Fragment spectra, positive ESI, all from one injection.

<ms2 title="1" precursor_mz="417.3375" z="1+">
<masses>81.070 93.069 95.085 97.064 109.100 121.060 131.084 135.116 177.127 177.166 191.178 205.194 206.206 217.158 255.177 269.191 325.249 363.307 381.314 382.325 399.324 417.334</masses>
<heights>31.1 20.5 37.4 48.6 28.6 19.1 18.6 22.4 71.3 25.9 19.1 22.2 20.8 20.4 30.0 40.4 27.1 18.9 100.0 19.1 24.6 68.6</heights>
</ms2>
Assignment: Composition C27H45O3+; not identified further. Class: Steroids and steroid derivatives. RT 15.3 min.
Possible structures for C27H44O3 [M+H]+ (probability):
  Secalciferol, C=C1CCC(O)CC1=CC=C1CCCC2(C)C1CCC2C(C)CCC(O)C(C)(C)O: 0.27
  epoxy-7alpha-hydroxycholesterol, CC(CCC1OC1(C)C)C1CCC2C3C(O)C=C4CC(O)CCC4(C)C3CCC12C: 0.18
  Calcitriol, C=C1C(=CC=C2CCCC3(C)C2CCC3C(C)CCCC(C)(C)O)CC(O)CC1O: 0.17
  Tacalcitol, C=C1C(=CC=C2CCCC3(C)C2CCC3C(C)CCC(O)C(C)C)CC(O)CC1O: 0.12
  C=C1CCC(O)C(O)C1=CC=C1CCCC2(C)C1CCC2C(C)CCCC(C)(C)O: 0.05
  other: 0.21
Peak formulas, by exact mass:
  m/z 417.334 C27H45O3+ precursor
  m/z 399.324 C27H43O2+
  m/z 382.325 C27H42O+•
  m/z 381.314 C27H41O+
  m/z 217.158 C15H21O+
  m/z 205.194 C15H25+
  m/z 177.127 C12H17O+
  m/z 135.116 C10H15+
  m/z 95.085 C7H11+
  m/z 93.069 C7H9+
  m/z 81.070 C6H9+

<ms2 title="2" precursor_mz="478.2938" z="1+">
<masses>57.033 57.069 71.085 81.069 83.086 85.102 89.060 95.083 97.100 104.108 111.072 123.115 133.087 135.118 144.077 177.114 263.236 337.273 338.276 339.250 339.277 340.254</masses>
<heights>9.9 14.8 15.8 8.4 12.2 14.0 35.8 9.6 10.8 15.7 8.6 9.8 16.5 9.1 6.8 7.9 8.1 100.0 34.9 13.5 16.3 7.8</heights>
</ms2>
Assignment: Fragments are those of a lysophosphatidylethanolamine. Mass fits LPE 18:2, C23H44NO7P, as [M+H]+. RT 15.4 min.
Peak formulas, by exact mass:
  m/z 337.273 C21H37O3+
  m/z 263.236 C18H31O+
  m/z 89.060 C4H9O2+
  m/z 83.086 C6H11+
  m/z 81.069 C6H9+
  m/z 71.085 C5H11+
  m/z 57.069 C4H9+
  m/z 57.033 C3H5O+

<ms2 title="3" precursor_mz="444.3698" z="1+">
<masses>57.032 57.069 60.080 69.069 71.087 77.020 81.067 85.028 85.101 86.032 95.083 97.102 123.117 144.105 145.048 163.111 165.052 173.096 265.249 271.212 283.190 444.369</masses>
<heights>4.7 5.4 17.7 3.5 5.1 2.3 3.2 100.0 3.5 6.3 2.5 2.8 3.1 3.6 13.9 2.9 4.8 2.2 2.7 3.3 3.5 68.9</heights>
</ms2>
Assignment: CAR 18:0;O, C25H49NO5, [M+H]+; acylcarnitine by its class-specific fragments. RT 15.4 min.
Peak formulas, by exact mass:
  m/z 444.369 C25H50NO5+ precursor
  m/z 85.028 C4H5O2+
  m/z 60.080 C3H10N+
  m/z 57.069 C4H9+

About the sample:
Species: Homo sapiens
Mass spectrometer: 6545 Q-TOF LC/MS
Preparation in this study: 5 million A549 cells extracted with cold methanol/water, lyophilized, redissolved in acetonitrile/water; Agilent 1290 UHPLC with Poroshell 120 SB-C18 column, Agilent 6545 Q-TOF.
Strain: A549
Material: lung cancer cell lysate
Data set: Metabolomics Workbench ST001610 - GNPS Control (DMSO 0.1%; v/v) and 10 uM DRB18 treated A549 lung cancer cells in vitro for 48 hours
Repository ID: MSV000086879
